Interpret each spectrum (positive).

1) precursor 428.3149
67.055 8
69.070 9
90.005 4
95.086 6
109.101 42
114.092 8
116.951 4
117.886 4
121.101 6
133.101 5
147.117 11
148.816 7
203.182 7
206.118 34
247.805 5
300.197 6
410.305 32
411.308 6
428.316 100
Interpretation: Ion formula probably C27H42NO3+. (p = 0.78). Retention 9.6 min.
Assigned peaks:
- 428.316 = C27H42NO3+ precursor
- 410.305 = C27H40NO2+ loss of H2O
- 300.197 = C19H26NO2+
- 206.118 = C12H16NO2+
- 147.117 = C11H15+
- 133.101 = C10H13+
- 121.101 = C9H13+
- 114.092 = C6H12NO+
- 109.101 = C8H13+
- 95.086 = C7H11+
- 69.070 = C5H9+
- 67.055 = C5H7+

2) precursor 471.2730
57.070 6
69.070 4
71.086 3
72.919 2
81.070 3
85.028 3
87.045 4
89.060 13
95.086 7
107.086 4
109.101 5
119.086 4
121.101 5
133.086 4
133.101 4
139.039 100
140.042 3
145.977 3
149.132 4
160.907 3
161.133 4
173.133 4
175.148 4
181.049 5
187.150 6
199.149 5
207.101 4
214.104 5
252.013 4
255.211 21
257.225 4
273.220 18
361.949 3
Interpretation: Ion C28H39O6+, likely [M+H]+ of C28H38O6; structure open. (p = 0.95). Retention 9.8 min.
Assigned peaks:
- 273.220 = C19H29O+
- 255.211 = C19H27+
- 199.149 = C15H19+
- 181.049 = C9H9O4+
- 149.132 = C11H17+
- 139.039 = C7H7O3+
- 121.101 = C9H13+
- 109.101 = C8H13+
- 95.086 = C7H11+
- 57.070 = C4H9+

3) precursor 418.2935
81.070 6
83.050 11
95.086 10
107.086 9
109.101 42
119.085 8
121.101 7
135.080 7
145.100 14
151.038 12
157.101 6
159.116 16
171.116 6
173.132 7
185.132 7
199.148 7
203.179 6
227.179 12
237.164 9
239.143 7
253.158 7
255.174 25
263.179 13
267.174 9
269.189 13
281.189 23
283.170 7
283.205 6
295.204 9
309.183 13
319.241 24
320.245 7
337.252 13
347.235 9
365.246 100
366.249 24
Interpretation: Composition C25H40NO4+; not identified further. (p = 0.91). Retention 9.8 min.
Structure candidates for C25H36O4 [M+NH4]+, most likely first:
- 0.21 Ophiobolin A, CC(C)=CC1CC(C)C2(CCC3(C)CC4C(C(=O)CC4(C)O)C(C=O)=CCC32)O1
- 0.79 none of these
Assigned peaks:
- 365.246 = C25H33O2+ loss of 2 H2O + NH3
- 347.235 = C25H31O+ loss of H9NO3
- 337.252 = C24H33O+ loss of CH7NO3
- 319.241 = C24H31+ loss of CH9NO4
- 283.205 = C20H27O+
- 269.189 = C19H25O+
- 255.174 = C18H23O+
- 227.179 = C17H23+
- 203.179 = C15H23+
- 199.148 = C15H19+
- 185.132 = C14H17+
- 173.132 = C13H17+
- 171.116 = C13H15+
- 159.116 = C12H15+
- 157.101 = C12H13+
- 151.038 = C8H7O3+
- 145.100 = C11H13+
- 135.080 = C9H11O+
- 121.101 = C9H13+
- 119.085 = C9H11+
- 109.101 = C8H13+
- 107.086 = C8H11+
- 95.086 = C7H11+
- 83.050 = C5H7O+
- 81.070 = C6H9+

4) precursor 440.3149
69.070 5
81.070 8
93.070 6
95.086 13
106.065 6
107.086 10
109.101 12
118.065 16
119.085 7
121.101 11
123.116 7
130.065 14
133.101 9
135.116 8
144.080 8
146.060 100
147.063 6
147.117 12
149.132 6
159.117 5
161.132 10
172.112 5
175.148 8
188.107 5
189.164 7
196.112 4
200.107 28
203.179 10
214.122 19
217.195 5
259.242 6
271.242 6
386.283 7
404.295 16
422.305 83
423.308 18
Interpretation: Ion C28H42NO3+, likely [M+H]+ of C28H41NO3; structure open. (p = 0.94). Retention 9.8 min.
Assigned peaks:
- 422.305 = C28H40NO2+ loss of H2O
- 404.295 = C28H38NO+ loss of 2 H2O
- 386.283 = C28H36N+ loss of 3 H2O
- 271.242 = C20H31+
- 259.242 = C19H31+
- 217.195 = C16H25+
- 214.122 = C14H16NO+
- 203.179 = C15H23+
- 200.107 = C13H14NO+
- 196.112 = C14H14N+
- 189.164 = C14H21+
- 188.107 = C12H14NO+
- 175.148 = C13H19+
- 172.112 = C12H14N+
- 161.132 = C12H17+
- 159.117 = C12H15+
- 149.132 = C11H17+
- 147.117 = C11H15+
- 146.060 = C9H8NO+
- 144.080 = C10H10N+
- 135.116 = C10H15+
- 133.101 = C10H13+
- 130.065 = C9H8N+
- 123.116 = C9H15+
- 121.101 = C9H13+
- 119.085 = C9H11+
- 118.065 = C8H8N+
- 109.101 = C8H13+
- 107.086 = C8H11+
- 106.065 = C7H8N+
- 95.086 = C7H11+
- 93.070 = C7H9+
- 81.070 = C6H9+
- 69.070 = C5H9+

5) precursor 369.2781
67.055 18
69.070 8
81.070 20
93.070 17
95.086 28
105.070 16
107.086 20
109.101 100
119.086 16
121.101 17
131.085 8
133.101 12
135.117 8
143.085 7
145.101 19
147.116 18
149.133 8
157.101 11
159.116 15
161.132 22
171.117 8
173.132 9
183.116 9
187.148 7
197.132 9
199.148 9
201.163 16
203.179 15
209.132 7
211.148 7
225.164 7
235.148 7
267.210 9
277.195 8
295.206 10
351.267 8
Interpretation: Composition C25H37O2+; not identified further. Likely class: Prenol lipids. (p = 1.00). Retention 9.9 min.
Assigned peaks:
- 351.267 = C25H35O+ loss of H2O
- 295.206 = C21H27O+ loss of C4H10O
- 267.210 = C20H27+
- 225.164 = C17H21+
- 211.148 = C16H19+
- 209.132 = C16H17+
- 203.179 = C15H23+
- 201.163 = C15H21+
- 199.148 = C15H19+
- 197.132 = C15H17+
- 187.148 = C14H19+
- 183.116 = C14H15+
- 173.132 = C13H17+
- 171.117 = C13H15+
- 161.132 = C12H17+
- 159.116 = C12H15+
- 157.101 = C12H13+
- 149.133 = C11H17+
- 147.116 = C11H15+
- 145.101 = C11H13+
- 143.085 = C11H11+
- 135.117 = C10H15+
- 133.101 = C10H13+
- 131.085 = C10H11+
- 121.101 = C9H13+
- 119.086 = C9H11+
- 109.101 = C8H13+
- 107.086 = C8H11+
- 105.070 = C8H9+
- 95.086 = C7H11+
- 93.070 = C7H9+
- 81.070 = C6H9+
- 69.070 = C5H9+
- 67.055 = C5H7+

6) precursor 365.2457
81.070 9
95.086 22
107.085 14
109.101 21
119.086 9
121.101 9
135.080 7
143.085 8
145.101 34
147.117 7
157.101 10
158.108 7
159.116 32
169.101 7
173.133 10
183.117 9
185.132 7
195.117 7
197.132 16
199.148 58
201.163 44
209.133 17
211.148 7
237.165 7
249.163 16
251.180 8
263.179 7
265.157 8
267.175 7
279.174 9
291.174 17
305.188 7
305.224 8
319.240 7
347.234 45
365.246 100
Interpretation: Composition C25H33O2+; not identified further. (p = 0.99). Retention 9.9 min.
Structure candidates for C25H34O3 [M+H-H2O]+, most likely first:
- 0.06 CC(C)=CC=CC(C)C1=CCC2(C)CC3C(C(=O)CC3(C)O)C(C=O)=CCC12
- 0.04 Anhydroophiobolin A, CC(C)=CC1CC(C)C2(CCC3(C)CC4C(C)=CC(=O)C4C(C=O)=CCC32)O1
- 0.90 none of these
Assigned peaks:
- 365.246 = C25H33O2+ precursor
- 319.240 = C24H31+ loss of CH2O2
- 305.188 = C22H25O+ loss of C3H8O
- 291.174 = C21H23O+ loss of C4H10O
- 279.174 = C20H23O+ loss of C5H10O
- 267.175 = C19H23O+ loss of C6H10O
- 265.157 = C19H21O+
- 263.179 = C20H23+
- 251.180 = C19H23+
- 249.163 = C19H21+
- 237.165 = C18H21+
- 211.148 = C16H19+
- 209.133 = C16H17+
- 201.163 = C15H21+
- 199.148 = C15H19+
- 197.132 = C15H17+
- 195.117 = C15H15+
- 185.132 = C14H17+
- 183.117 = C14H15+
- 173.133 = C13H17+
- 169.101 = C13H13+
- 159.116 = C12H15+
- 158.108 = C12H14+•
- 157.101 = C12H13+
- 147.117 = C11H15+
- 145.101 = C11H13+
- 143.085 = C11H11+
- 135.080 = C9H11O+
- 121.101 = C9H13+
- 119.086 = C9H11+
- 109.101 = C8H13+
- 107.085 = C8H11+
- 95.086 = C7H11+
- 81.070 = C6H9+

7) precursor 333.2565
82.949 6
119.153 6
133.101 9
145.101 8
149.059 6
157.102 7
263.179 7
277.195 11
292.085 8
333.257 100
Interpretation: Composition C25H33+; not identified further. Another ion of the same compound would help confirm this. (p = 0.97). Retention 9.9 min.
Assigned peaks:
- 333.257 = C25H33+ precursor
- 277.195 = C21H25+ loss of C4H8
- 263.179 = C20H23+ loss of C5H10
- 157.102 = C12H13+
- 145.101 = C11H13+
- 133.101 = C10H13+

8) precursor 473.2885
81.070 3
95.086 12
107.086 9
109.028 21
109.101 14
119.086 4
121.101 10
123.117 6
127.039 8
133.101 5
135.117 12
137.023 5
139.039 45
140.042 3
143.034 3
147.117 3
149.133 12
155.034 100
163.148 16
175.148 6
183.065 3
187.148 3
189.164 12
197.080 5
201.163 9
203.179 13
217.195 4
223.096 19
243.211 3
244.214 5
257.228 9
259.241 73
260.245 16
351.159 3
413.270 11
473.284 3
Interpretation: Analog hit: Chevalone C | CC(=O)OC1CCC2(C)C(CCC3(C)C4Cc5c(oc(C)cc5=O)OC4(C)CCC32)C1(C)C | [M+H]+ | delta +15.9949 | +O. Ion C28H41O6+, neutral C28H40O6. The link is tentative. Retention 9.9 min.
Assigned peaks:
- 473.284 = C28H41O6+ precursor
- 413.270 = C26H37O4+ loss of C2H4O2
- 259.241 = C19H31+
- 223.096 = C12H15O4+
- 217.195 = C16H25+
- 203.179 = C15H23+
- 197.080 = C10H13O4+
- 189.164 = C14H21+
- 183.065 = C9H11O4+
- 175.148 = C13H19+
- 163.148 = C12H19+
- 155.034 = C7H7O4+
- 149.133 = C11H17+
- 143.034 = C6H7O4+
- 139.039 = C7H7O3+
- 135.117 = C10H15+
- 127.039 = C6H7O3+
- 123.117 = C9H15+
- 121.101 = C9H13+
- 119.086 = C9H11+
- 109.101 = C8H13+
- 107.086 = C8H11+
- 95.086 = C7H11+

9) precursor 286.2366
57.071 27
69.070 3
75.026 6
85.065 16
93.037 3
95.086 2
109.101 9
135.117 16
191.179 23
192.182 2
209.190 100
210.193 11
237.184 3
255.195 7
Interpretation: Ion C16H32NO3+, likely [M+NH4]+ of C16H28O3; structure open. (p = 0.94). Retention 9.9 min.
Assigned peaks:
- 255.195 = C15H27O3+ loss of CH5N
- 209.190 = C14H25O+ loss of C2H7NO2
- 191.179 = C14H23+ loss of C2H9NO3
- 135.117 = C10H15+
- 109.101 = C8H13+
- 85.065 = C5H9O+
- 57.071 = C4H9+

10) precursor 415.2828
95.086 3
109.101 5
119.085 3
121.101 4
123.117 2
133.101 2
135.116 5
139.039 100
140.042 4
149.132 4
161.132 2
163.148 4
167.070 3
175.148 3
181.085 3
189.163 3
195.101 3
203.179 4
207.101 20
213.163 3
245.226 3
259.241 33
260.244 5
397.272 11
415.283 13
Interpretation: Composition C26H39O4+; not identified further. (p = 1.00). Retention 10.0 min.
Assigned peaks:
- 415.283 = C26H39O4+ precursor
- 397.272 = C26H37O3+ loss of H2O
- 259.241 = C19H31+
- 207.101 = C12H15O3+
- 203.179 = C15H23+
- 163.148 = C12H19+
- 149.132 = C11H17+
- 139.039 = C7H7O3+
- 135.116 = C10H15+
- 109.101 = C8H13+

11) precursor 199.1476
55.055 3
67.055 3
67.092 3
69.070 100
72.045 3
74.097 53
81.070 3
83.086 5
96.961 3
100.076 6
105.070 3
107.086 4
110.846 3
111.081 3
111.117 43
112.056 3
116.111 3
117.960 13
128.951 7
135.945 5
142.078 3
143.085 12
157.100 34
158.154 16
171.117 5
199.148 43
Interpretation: Composition C15H19+; not identified further. (p = 0.98). Retention 10.0 min.
Assigned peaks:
- 199.148 = C15H19+ precursor
- 171.117 = C13H15+ loss of C2H4
- 157.100 = C12H13+ loss of C3H6
- 143.085 = C11H11+ loss of C4H8
- 111.117 = C8H15+ loss of C7H4
- 83.086 = C6H11+
- 69.070 = C5H9+

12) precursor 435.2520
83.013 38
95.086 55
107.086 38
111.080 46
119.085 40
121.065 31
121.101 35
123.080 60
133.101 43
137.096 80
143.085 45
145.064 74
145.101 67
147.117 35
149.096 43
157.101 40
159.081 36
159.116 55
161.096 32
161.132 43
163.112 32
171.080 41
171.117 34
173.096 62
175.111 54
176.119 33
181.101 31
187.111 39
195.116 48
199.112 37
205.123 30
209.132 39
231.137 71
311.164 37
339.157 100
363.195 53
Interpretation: Composition C28H35O4+; not identified further. (p = 0.97). Retention 10.0 min.
Assigned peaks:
- 363.195 = C24H27O3+ loss of C4H8O
- 339.157 = C21H23O4+ loss of C7H12
- 311.164 = C20H23O3+
- 231.137 = C15H19O2+
- 209.132 = C16H17+
- 205.123 = C13H17O2+
- 199.112 = C14H15O+
- 195.116 = C15H15+
- 187.111 = C13H15O+
- 181.101 = C14H13+
- 176.119 = C12H16O+•
- 175.111 = C12H15O+
- 173.096 = C12H13O+
- 171.117 = C13H15+
- 171.080 = C12H11O+
- 163.112 = C11H15O+
- 161.132 = C12H17+
- 161.096 = C11H13O+
- 159.116 = C12H15+
- 159.081 = C11H11O+
- 157.101 = C12H13+
- 149.096 = C10H13O+
- 147.117 = C11H15+
- 145.101 = C11H13+
- 145.064 = C10H9O+
- 143.085 = C11H11+
- 137.096 = C9H13O+
- 133.101 = C10H13+
- 123.080 = C8H11O+
- 121.101 = C9H13+
- 121.065 = C8H9O+
- 119.085 = C9H11+
- 111.080 = C7H11O+
- 107.086 = C8H11+
- 95.086 = C7H11+
- 83.013 = C4H3O2+

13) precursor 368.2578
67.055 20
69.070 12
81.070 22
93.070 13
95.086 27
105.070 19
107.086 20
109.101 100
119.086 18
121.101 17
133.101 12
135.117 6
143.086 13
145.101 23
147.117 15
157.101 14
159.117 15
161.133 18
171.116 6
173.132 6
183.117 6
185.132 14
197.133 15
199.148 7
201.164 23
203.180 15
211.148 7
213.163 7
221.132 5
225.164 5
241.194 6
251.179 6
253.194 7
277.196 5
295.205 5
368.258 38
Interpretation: Ion formula probably C24H34NO2+. (p = 0.78). Retention 10.1 min.
Assigned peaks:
- 368.258 = C24H34NO2+ precursor
- 295.205 = C21H27O+ loss of C3H7NO
- 277.196 = C21H25+ loss of C3H9NO2
- 253.194 = C19H25+
- 251.179 = C19H23+
- 241.194 = C18H25+
- 225.164 = C17H21+
- 221.132 = C17H17+
- 213.163 = C16H21+
- 211.148 = C16H19+
- 203.180 = C15H23+
- 201.164 = C15H21+
- 199.148 = C15H19+
- 197.133 = C15H17+
- 185.132 = C14H17+
- 183.117 = C14H15+
- 173.132 = C13H17+
- 171.116 = C13H15+
- 161.133 = C12H17+
- 159.117 = C12H15+
- 157.101 = C12H13+
- 147.117 = C11H15+
- 145.101 = C11H13+
- 143.086 = C11H11+
- 135.117 = C10H15+
- 133.101 = C10H13+
- 121.101 = C9H13+
- 119.086 = C9H11+
- 109.101 = C8H13+
- 107.086 = C8H11+
- 105.070 = C8H9+
- 95.086 = C7H11+
- 93.070 = C7H9+
- 81.070 = C6H9+
- 69.070 = C5H9+
- 67.055 = C5H7+

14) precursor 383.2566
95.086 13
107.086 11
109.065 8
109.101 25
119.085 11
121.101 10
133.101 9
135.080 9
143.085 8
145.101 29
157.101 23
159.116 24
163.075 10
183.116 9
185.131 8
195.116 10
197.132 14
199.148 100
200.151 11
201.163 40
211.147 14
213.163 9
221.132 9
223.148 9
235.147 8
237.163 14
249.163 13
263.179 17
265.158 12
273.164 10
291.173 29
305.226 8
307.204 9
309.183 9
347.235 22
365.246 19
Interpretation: Composition C25H35O3+; not identified further. (p = 1.00). Retention 10.1 min.
Assigned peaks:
- 365.246 = C25H33O2+ loss of H2O
- 347.235 = C25H31O+ loss of 2 H2O
- 309.183 = C21H25O2+ loss of C4H10O
- 307.204 = C22H27O+ loss of C3H8O2
- 305.226 = C23H29+ loss of C2H6O3
- 265.158 = C19H21O+
- 263.179 = C20H23+
- 249.163 = C19H21+
- 237.163 = C18H21+
- 235.147 = C18H19+
- 223.148 = C17H19+
- 221.132 = C17H17+
- 213.163 = C16H21+
- 211.147 = C16H19+
- 201.163 = C15H21+
- 199.148 = C15H19+
- 197.132 = C15H17+
- 195.116 = C15H15+
- 185.131 = C14H17+
- 183.116 = C14H15+
- 163.075 = C10H11O2+
- 159.116 = C12H15+
- 157.101 = C12H13+
- 145.101 = C11H13+
- 143.085 = C11H11+
- 135.080 = C9H11O+
- 133.101 = C10H13+
- 121.101 = C9H13+
- 119.085 = C9H11+
- 109.101 = C8H13+
- 109.065 = C7H9O+
- 107.086 = C8H11+
- 95.086 = C7H11+

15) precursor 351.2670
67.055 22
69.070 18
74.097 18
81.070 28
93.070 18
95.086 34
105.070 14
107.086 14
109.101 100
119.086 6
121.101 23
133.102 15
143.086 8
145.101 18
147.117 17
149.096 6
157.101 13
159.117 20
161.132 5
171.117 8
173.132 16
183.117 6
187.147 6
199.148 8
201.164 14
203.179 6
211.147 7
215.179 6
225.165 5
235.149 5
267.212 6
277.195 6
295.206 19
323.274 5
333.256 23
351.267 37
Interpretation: Composition C25H35O+; not identified further. Likely class: Prenol lipids. (p = 1.00). Retention 10.1 min.
Assigned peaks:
- 351.267 = C25H35O+ precursor
- 333.256 = C25H33+ loss of H2O
- 323.274 = C24H35+ loss of CO
- 295.206 = C21H27O+ loss of C4H8
- 277.195 = C21H25+ loss of C4H10O
- 267.212 = C20H27+ loss of C5H8O
- 235.149 = C18H19+
- 225.165 = C17H21+
- 215.179 = C16H23+
- 211.147 = C16H19+
- 203.179 = C15H23+
- 201.164 = C15H21+
- 199.148 = C15H19+
- 187.147 = C14H19+
- 183.117 = C14H15+
- 173.132 = C13H17+
- 171.117 = C13H15+
- 161.132 = C12H17+
- 159.117 = C12H15+
- 157.101 = C12H13+
- 149.096 = C10H13O+
- 147.117 = C11H15+
- 145.101 = C11H13+
- 143.086 = C11H11+
- 133.102 = C10H13+
- 121.101 = C9H13+
- 119.086 = C9H11+
- 109.101 = C8H13+
- 107.086 = C8H11+
- 105.070 = C8H9+
- 95.086 = C7H11+
- 93.070 = C7H9+
- 81.070 = C6H9+
- 69.070 = C5H9+
- 67.055 = C5H7+

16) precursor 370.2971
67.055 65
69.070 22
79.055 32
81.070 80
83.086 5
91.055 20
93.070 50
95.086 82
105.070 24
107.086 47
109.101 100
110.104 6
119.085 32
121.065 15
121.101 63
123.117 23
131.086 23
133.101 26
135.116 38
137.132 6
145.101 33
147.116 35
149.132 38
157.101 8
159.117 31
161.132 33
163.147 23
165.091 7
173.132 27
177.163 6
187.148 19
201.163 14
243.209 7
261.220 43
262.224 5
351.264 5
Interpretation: Ion C21H40NO4+, likely [M+NH4]+ of C21H36O4; structure open. (p = 0.93). Retention 10.1 min.
Assigned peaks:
- 261.220 = C18H29O+
- 243.209 = C18H27+
- 201.163 = C15H21+
- 187.148 = C14H19+
- 177.163 = C13H21+
- 173.132 = C13H17+
- 165.091 = C10H13O2+
- 163.147 = C12H19+
- 161.132 = C12H17+
- 159.117 = C12H15+
- 157.101 = C12H13+
- 149.132 = C11H17+
- 147.116 = C11H15+
- 145.101 = C11H13+
- 137.132 = C10H17+
- 135.116 = C10H15+
- 133.101 = C10H13+
- 131.086 = C10H11+
- 123.117 = C9H15+
- 121.101 = C9H13+
- 121.065 = C8H9O+
- 119.085 = C9H11+
- 109.101 = C8H13+
- 107.086 = C8H11+
- 105.070 = C8H9+
- 95.086 = C7H11+
- 93.070 = C7H9+
- 91.055 = C7H7+
- 83.086 = C6H11+
- 81.070 = C6H9+
- 79.055 = C6H7+
- 69.070 = C5H9+
- 67.055 = C5H7+

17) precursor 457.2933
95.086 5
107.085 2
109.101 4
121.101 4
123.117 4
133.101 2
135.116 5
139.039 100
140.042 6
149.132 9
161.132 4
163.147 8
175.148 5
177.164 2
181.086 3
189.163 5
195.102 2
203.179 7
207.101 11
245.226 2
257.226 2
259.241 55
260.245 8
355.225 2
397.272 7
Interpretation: Ion C28H41O5+, likely [M+H]+ of C28H40O5; structure open. Likely class: Naphthopyrans. (p = 0.87). Retention 10.1 min.
Structure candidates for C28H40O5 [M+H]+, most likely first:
- 0.30 Aszonapyrone A, C=C1CCC2C(C)(CCC3C(C)(C)C(OC(C)=O)CCC32C)C1Cc1c(O)cc(C)oc1=O
- 0.24 Chevalone C, CC(=O)OC1CCC2(C)C(CCC3(C)C4Cc5c(oc(C)cc5=O)OC4(C)CCC32)C1(C)C
- 0.14 Chevalone B, CC(=O)OC1CCC2(C)C(CCC3(C)C4Cc5c(cc(C)oc5=O)OC4(C)CCC32)C1(C)C
- 0.08 Sartorypyrone A, C=C1CCC(OC(C)=O)C(C)(C)C1CCC(C)=CCCC(C)=CCc1c(O)cc(C)oc1=O
- 0.06 sartorypyrone G, C=C1CCC2C(C)(C)C(OC(C)=O)CCC2(C)C1CCC(C)=CCc1c(O)cc(C)oc1=O
- 0.18 none of these
Assigned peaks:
- 397.272 = C26H37O3+ loss of C2H4O2
- 259.241 = C19H31+
- 207.101 = C12H15O3+
- 203.179 = C15H23+
- 189.163 = C14H21+
- 175.148 = C13H19+
- 163.147 = C12H19+
- 149.132 = C11H17+
- 139.039 = C7H7O3+
- 135.116 = C10H15+
- 123.117 = C9H15+
- 95.086 = C7H11+

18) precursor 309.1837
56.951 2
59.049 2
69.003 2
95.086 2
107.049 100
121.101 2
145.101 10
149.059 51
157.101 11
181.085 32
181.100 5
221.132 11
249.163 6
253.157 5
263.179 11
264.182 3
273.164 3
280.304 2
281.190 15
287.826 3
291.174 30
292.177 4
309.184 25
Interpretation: Composition C21H25O2+; not identified further. (p = 0.98). Retention 10.2 min.
Assigned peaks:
- 309.184 = C21H25O2+ precursor
- 291.174 = C21H23O+ loss of H2O
- 281.190 = C20H25O+ loss of CO
- 263.179 = C20H23+ loss of CH2O2
- 253.157 = C18H21O+ loss of C3H4O
- 249.163 = C19H21+ loss of C2H4O2
- 221.132 = C17H17+ loss of C4H8O2
- 181.100 = C14H13+
- 157.101 = C12H13+
- 149.059 = C9H9O2+
- 145.101 = C11H13+
- 107.049 = C7H7O+

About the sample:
Organisms in the study include: Bacteria, Fungi
MS platform: Q Exactive Plus
Setting: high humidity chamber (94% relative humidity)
Material: building material coupon swab
Project: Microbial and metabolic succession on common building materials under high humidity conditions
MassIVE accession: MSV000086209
